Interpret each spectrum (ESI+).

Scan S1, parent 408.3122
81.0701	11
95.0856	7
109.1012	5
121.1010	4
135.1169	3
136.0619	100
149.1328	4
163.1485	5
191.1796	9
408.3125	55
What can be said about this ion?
Likely formula C25H37N5 ([M+H]+, ion C25H38N5+). Elutes at 5.1 min.
Assigned peaks: 81.0701: C6H9+ | 95.0856: C7H11+ | 109.1012: C8H13+ | 136.0619: C5H6N5+ | 163.1485: C12H19+ | 191.1796: C14H23+ | 408.3125: precursor
Ranked candidates for C25H37N5 [M+H]+: C=C1CCC2C(C)(C)CCCC2(C)C1CCC(C)=CCn1cnc2ncnc(N)c21 (in silico): 0.07 | CC(C)=CCCC(C)=CCCC(C)=CCCC(C)=CCn1cnc2ncnc(N)c21: 0.05 | CC(=CCn1cnc2ncnc(N)c21)CCC1(C)C(C)CCC2(C)C(C)=CCCC21 (in silico): 0.04 | CC(=CCn1cnc2ncnc(N)c21)CCC1(C)C2=CCCC(C)(C)C2CCC1C (in silico): 0.03 | none of these: 0.81

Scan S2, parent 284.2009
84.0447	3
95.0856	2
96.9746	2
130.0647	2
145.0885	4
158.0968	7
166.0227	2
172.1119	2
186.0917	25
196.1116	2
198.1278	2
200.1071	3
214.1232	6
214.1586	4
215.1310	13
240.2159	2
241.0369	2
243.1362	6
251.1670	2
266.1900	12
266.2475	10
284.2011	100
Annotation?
Likely formula C19H25NO ([M+H]+, ion C19H26NO+). Elutes at 5.1 min.
Assigned peaks: 84.0447: C4H6NO+ | 95.0856: C7H11+ | 130.0647: C9H8N+ | 145.0885: C10H11N+• | 158.0968: C11H12N+ | 172.1119: C12H14N+ | 186.0917: C12H12NO+ | 196.1116: C14H14N+ | 198.1278: C14H16N+ | 200.1071: C13H14NO+ | 214.1232: C14H16NO+ | 214.1586: C15H20N+ | 215.1310: C14H17NO+• | 266.1900: C19H24N+ | 284.2011: precursor

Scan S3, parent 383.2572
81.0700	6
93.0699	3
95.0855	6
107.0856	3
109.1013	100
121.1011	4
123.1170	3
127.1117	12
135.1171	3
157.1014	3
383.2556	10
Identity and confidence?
The ion is C25H35O3+. Class: Prenol lipids. Elutes at 5.6 min.
Assigned peaks: 81.0700: C6H9+ | 95.0855: C7H11+ | 109.1013: C8H13+ | 127.1117: C8H15O+ | 383.2556: precursor

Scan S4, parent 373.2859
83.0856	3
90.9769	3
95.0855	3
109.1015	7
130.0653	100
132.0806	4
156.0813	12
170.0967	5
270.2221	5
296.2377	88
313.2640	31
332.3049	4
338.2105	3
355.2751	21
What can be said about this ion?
Likely formula C23H36N2O2 ([M+H]+, ion C23H37N2O2+). Class: Indoles and derivatives. Elutes at 5.1 min.
Assigned peaks: 109.1015: C8H13+ | 130.0653: C9H8N+ | 132.0806: C9H10N+ | 156.0813: C11H10N+ | 170.0967: C12H12N+ | 270.2221: C19H28N+ | 296.2377: C21H30N+ | 313.2640: C21H33N2+ | 355.2751: C23H35N2O+
Ranked candidates for C23H36N2O2 [M+H]+: CCCCCCCCCCC(O)C(Cc1c[nH]c2ccccc12)NC(C)=O (in silico): 0.20 | none of these: 0.80

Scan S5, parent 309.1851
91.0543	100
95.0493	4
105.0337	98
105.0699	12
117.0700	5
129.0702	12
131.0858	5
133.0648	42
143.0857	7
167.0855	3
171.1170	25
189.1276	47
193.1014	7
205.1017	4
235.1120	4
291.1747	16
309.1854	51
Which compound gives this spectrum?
Likely formula C21H24O2 ([M+H]+, ion C21H25O2+). Elutes at 5.6 min.
Assigned peaks: 91.0543: C7H7+ | 105.0337: C7H5O+ | 105.0699: C8H9+ | 117.0700: C9H9+ | 129.0702: C10H9+ | 131.0858: C10H11+ | 133.0648: C9H9O+ | 143.0857: C11H11+ | 171.1170: C13H15+ | 189.1276: C13H17O+ | 193.1014: C15H13+ | 291.1747: C21H23O+ | 309.1854: precursor

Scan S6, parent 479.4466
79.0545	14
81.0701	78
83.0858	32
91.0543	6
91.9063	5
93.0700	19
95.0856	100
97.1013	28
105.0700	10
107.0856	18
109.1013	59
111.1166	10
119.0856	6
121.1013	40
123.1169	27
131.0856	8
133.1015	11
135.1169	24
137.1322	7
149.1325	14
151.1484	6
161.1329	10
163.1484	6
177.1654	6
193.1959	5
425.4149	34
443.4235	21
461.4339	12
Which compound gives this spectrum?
The ion is C31H59O3+. Elutes at 5.7 min.
Assigned peaks: 79.0545: C6H7+ | 81.0701: C6H9+ | 83.0858: C6H11+ | 91.0543: C7H7+ | 93.0700: C7H9+ | 95.0856: C7H11+ | 97.1013: C7H13+ | 105.0700: C8H9+ | 107.0856: C8H11+ | 109.1013: C8H13+ | 111.1166: C8H15+ | 119.0856: C9H11+ | 121.1013: C9H13+ | 123.1169: C9H15+ | 131.0856: C10H11+ | 133.1015: C10H13+ | 135.1169: C10H15+ | 137.1322: C10H17+ | 149.1325: C11H17+ | 151.1484: C11H19+ | 161.1329: C12H17+ | 163.1484: C12H19+ | 193.1959: C14H25+ | 425.4149: C31H53+ | 443.4235: C31H55O+ | 461.4339: C31H57O2+

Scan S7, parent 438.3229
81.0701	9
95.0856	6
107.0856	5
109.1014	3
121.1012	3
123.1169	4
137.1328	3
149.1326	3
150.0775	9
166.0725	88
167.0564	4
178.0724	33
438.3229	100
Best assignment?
Likely formula C26H39N5O ([M+H]+, ion C26H40N5O+). Class: Prenol lipids. Elutes at 5.2 min.
Assigned peaks: 81.0701: C6H9+ | 95.0856: C7H11+ | 107.0856: C8H11+ | 123.1169: C9H15+ | 150.0775: C6H8N5+ | 166.0725: C6H8N5O+ | 178.0724: C7H8N5O+ | 438.3229: precursor
Ranked candidates for C26H39N5O [M+H]+: C=C1CCC2C(C)(C)CCCC2(C)C1CCC(C)=CCn1c(=O)n(C)c2ncnc(N)c21: 0.10 | CC(=CCn1c(=O)n(C)c2ncnc(N)c21)CCC1(C)C(C)CCC2(C)C(C)=CCCC21: 0.09 | C=C1CCC2C(C)(C)CCCC2(C)C1CCC(C)=CCn1c[n+](C)c2ncnc(N[O-])c21: 0.04 | none of these: 0.77

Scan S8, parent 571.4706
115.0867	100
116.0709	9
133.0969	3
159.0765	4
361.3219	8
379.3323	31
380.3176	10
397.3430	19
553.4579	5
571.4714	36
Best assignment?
Likely formula C32H62N2O6 ([M+H]+, ion C32H63N2O6+). Class: Carboxylic acids and derivatives. Elutes at 5.7 min.
Assigned peaks: 115.0867: C5H11N2O+ | 116.0709: C5H10NO2+ | 379.3323: C23H43N2O2+ | 380.3176: C23H42NO3+ | 397.3430: C23H45N2O3+ | 553.4579: C32H61N2O5+ | 571.4714: precursor

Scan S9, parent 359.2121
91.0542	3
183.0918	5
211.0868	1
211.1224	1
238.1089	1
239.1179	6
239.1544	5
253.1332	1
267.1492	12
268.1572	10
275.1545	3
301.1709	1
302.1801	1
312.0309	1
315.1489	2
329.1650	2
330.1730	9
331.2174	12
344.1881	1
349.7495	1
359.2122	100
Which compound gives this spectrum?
Likely formula C24H26N2O ([M+H]+, ion C24H27N2O+). Elutes at 6.1 min.
Assigned peaks: 91.0542: C7H7+ | 183.0918: C12H11N2+ | 211.0868: C13H11N2O+ | 211.1224: C14H15N2+ | 239.1179: C15H15N2O+ | 239.1544: C16H19N2+ | 253.1332: C16H17N2O+ | 267.1492: C17H19N2O+ | 268.1572: C17H20N2O+• | 275.1545: C19H19N2+ | 301.1709: C21H21N2+ | 315.1489: C21H19N2O+ | 329.1650: C22H21N2O+ | 330.1730: C22H22N2O+• | 331.2174: C23H27N2+ | 359.2122: precursor

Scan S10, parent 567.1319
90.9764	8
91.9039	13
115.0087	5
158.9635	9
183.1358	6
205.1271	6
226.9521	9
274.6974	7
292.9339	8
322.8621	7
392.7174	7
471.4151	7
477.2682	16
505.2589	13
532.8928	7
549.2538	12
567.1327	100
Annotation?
Unassigned. Elutes at 6.0 min.

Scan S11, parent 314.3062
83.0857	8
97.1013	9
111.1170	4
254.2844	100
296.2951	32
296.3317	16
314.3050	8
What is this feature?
Likely formula C19H39NO2 ([M+H]+, ion C19H40NO2+). Class: Carboxylic acids and derivatives. Elutes at 6.1 min.
Assigned peaks: 83.0857: C6H11+ | 97.1013: C7H13+ | 111.1170: C8H15+ | 254.2844: C17H36N+ | 296.2951: C19H38NO+ | 314.3050: precursor
Ranked candidates for C19H39NO2 [M+H]+: CCCCCCCCCCCCCCC(O)C(C)NC(C)=O (in silico): 0.10 | none of these: 0.90

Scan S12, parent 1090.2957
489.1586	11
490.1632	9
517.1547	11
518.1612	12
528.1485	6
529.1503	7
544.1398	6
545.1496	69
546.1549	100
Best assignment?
Not annotated. Elutes at 5.6 min.

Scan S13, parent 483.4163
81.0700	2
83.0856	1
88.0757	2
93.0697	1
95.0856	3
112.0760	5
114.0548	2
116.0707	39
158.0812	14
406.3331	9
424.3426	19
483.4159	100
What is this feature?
Best ion formula, uncertain: C28H55N2O4+. Class: Carboxylic acids and derivatives. Elutes at 5.1 min.
Assigned peaks: 81.0700: C6H9+ | 88.0757: C4H10NO+ | 95.0856: C7H11+ | 112.0760: C6H10NO+ | 116.0707: C5H10NO2+ | 158.0812: C7H12NO3+ | 406.3331: C25H44NO3+ | 424.3426: C25H46NO4+ | 483.4159: precursor

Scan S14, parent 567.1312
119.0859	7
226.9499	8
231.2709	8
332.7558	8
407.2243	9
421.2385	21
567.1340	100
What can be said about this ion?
No confident match or formula. Elutes at 6.0 min.

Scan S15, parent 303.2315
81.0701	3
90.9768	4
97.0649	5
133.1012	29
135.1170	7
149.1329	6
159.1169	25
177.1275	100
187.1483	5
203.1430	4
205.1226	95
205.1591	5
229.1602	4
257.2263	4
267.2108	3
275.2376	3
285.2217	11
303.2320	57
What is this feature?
The ion is C20H31O2+. Elutes at 5.6 min.
Assigned peaks: 97.0649: C6H9O+ | 133.1012: C10H13+ | 135.1170: C10H15+ | 149.1329: C11H17+ | 159.1169: C12H15+ | 177.1275: C12H17O+ | 187.1483: C14H19+ | 205.1226: C13H17O2+ | 205.1591: C14H21O+ | 285.2217: C20H29O+ | 303.2320: precursor

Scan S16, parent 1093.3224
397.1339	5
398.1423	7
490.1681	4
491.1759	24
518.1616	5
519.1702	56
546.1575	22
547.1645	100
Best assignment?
Unknown. Elutes at 5.1 min.

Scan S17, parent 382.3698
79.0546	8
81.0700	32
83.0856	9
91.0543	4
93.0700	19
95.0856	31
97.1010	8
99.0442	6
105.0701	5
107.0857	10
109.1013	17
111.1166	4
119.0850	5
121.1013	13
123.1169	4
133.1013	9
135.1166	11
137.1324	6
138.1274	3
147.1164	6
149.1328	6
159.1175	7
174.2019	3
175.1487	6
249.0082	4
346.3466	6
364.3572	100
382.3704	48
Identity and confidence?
Likely formula C24H47NO2 ([M+H]+, ion C24H48NO2+). Class: Fatty Acyls. Elutes at 6.1 min.
Assigned peaks: 79.0546: C6H7+ | 81.0700: C6H9+ | 83.0856: C6H11+ | 93.0700: C7H9+ | 95.0856: C7H11+ | 97.1010: C7H13+ | 99.0442: C5H7O2+ | 105.0701: C8H9+ | 107.0857: C8H11+ | 109.1013: C8H13+ | 119.0850: C9H11+ | 121.1013: C9H13+ | 133.1013: C10H13+ | 135.1166: C10H15+ | 137.1324: C10H17+ | 147.1164: C11H15+ | 149.1328: C11H17+ | 159.1175: C12H15+ | 175.1487: C13H19+ | 346.3466: C24H44N+ | 364.3572: C24H46NO+ | 382.3704: precursor

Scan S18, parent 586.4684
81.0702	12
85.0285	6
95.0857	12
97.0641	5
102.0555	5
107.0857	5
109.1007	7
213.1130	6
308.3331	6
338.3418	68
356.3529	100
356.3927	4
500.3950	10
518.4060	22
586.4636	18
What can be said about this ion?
The ion is C33H64NO7+. Elutes at 6.1 min.
Assigned peaks: 81.0702: C6H9+ | 85.0285: C4H5O2+ | 95.0857: C7H11+ | 97.0641: C6H9O+ | 107.0857: C8H11+ | 109.1007: C8H13+ | 213.1130: C11H17O4+ | 308.3331: C21H42N+ | 338.3418: C22H44NO+ | 356.3529: C22H46NO2+ | 500.3950: C28H54NO6+ | 518.4060: C28H56NO7+ | 586.4636: precursor

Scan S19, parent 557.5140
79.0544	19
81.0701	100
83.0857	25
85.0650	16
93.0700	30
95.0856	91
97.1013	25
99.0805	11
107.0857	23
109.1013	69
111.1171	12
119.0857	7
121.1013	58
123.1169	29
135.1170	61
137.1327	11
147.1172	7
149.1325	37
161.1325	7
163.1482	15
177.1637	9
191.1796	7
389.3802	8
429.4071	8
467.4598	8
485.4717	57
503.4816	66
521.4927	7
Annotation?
Likely formula C34H68O5 ([M+H]+, ion C34H69O5+). Elutes at 6.0 min.
Assigned peaks: 79.0544: C6H7+ | 81.0701: C6H9+ | 83.0857: C6H11+ | 85.0650: C5H9O+ | 93.0700: C7H9+ | 95.0856: C7H11+ | 97.1013: C7H13+ | 99.0805: C6H11O+ | 107.0857: C8H11+ | 109.1013: C8H13+ | 111.1171: C8H15+ | 119.0857: C9H11+ | 121.1013: C9H13+ | 123.1169: C9H15+ | 135.1170: C10H15+ | 137.1327: C10H17+ | 147.1172: C11H15+ | 149.1325: C11H17+ | 161.1325: C12H17+ | 163.1482: C12H19+ | 177.1637: C13H21+ | 191.1796: C14H23+ | 467.4598: C34H59+ | 485.4717: C34H61O+ | 503.4816: C34H63O2+ | 521.4927: C34H65O3+
Ranked candidates for C34H68O5 [M+H]+: 2-[2,2,3,3-tetrakis(2-hydroxyethyl)cyclotetracosyl]ethanol, OCCC1CCCCCCCCCCCCCCCCCCCCCC(CCO)(CCO)C1(CCO)CCO: 0.27 | cyclotetratriacontane-1,1,2,2,3-pentol, OC1CCCCCCCCCCCCCCCCCCCCCCCCCCCCCCCC(O)(O)C1(O)O: 0.07 | [2,2,3,3-tetrakis(hydroxymethyl)cyclononacosyl]methanol, OCC1CCCCCCCCCCCCCCCCCCCCCCCCCCC(CO)(CO)C1(CO)CO: 0.06 | none of these: 0.60

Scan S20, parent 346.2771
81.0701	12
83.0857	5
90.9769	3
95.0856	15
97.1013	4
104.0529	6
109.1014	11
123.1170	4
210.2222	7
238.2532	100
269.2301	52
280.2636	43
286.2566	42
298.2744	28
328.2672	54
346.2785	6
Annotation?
Likely formula C19H39NO2S ([M+H]+, ion C19H40NO2S+). Class: Carboxylic acids and derivatives. Elutes at 5.6 min.
Assigned peaks: 81.0701: C6H9+ | 83.0857: C6H11+ | 95.0856: C7H11+ | 97.1013: C7H13+ | 104.0529: C4H10NS+ | 109.1014: C8H13+ | 210.2222: C14H28N+ | 238.2532: C16H32N+ | 269.2301: C17H33S+ | 280.2636: C18H34NO+ | 286.2566: C17H36NS+ | 298.2744: C18H36NO2+ | 328.2672: C19H38NOS+ | 346.2785: precursor

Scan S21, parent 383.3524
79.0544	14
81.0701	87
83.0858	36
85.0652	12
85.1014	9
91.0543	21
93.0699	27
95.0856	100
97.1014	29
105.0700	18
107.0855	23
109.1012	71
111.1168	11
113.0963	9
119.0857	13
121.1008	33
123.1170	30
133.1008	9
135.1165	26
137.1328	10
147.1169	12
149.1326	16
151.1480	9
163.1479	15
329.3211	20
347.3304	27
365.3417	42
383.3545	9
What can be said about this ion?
The ion is C24H47O3+. Elutes at 5.3 min.
Assigned peaks: 79.0544: C6H7+ | 81.0701: C6H9+ | 83.0858: C6H11+ | 85.0652: C5H9O+ | 85.1014: C6H13+ | 91.0543: C7H7+ | 93.0699: C7H9+ | 95.0856: C7H11+ | 97.1014: C7H13+ | 105.0700: C8H9+ | 107.0855: C8H11+ | 109.1012: C8H13+ | 111.1168: C8H15+ | 113.0963: C7H13O+ | 119.0857: C9H11+ | 121.1008: C9H13+ | 123.1170: C9H15+ | 133.1008: C10H13+ | 135.1165: C10H15+ | 137.1328: C10H17+ | 147.1169: C11H15+ | 149.1326: C11H17+ | 151.1480: C11H19+ | 163.1479: C12H19+ | 329.3211: C24H41+ | 347.3304: C24H43O+ | 365.3417: C24H45O2+ | 383.3545: precursor

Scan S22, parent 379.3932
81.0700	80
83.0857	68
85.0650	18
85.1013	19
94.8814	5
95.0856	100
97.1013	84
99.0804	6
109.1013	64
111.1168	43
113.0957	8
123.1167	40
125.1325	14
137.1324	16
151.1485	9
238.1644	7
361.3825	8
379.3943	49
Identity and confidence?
The ion is C26H51O+. Elutes at 6.1 min.
Assigned peaks: 81.0700: C6H9+ | 83.0857: C6H11+ | 85.0650: C5H9O+ | 85.1013: C6H13+ | 95.0856: C7H11+ | 97.1013: C7H13+ | 99.0804: C6H11O+ | 109.1013: C8H13+ | 111.1168: C8H15+ | 113.0957: C7H13O+ | 123.1167: C9H15+ | 125.1325: C9H17+ | 137.1324: C10H17+ | 151.1485: C11H19+ | 361.3825: C26H49+ | 379.3943: precursor

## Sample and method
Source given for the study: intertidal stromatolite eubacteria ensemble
Acquired on: Q Exactive
Preparation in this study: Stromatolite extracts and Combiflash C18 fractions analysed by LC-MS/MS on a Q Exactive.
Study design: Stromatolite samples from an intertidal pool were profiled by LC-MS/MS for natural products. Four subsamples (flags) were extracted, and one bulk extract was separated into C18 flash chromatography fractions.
Sample metadata: material: stromatolite; setting: intertidal pool; flag: 3
Title: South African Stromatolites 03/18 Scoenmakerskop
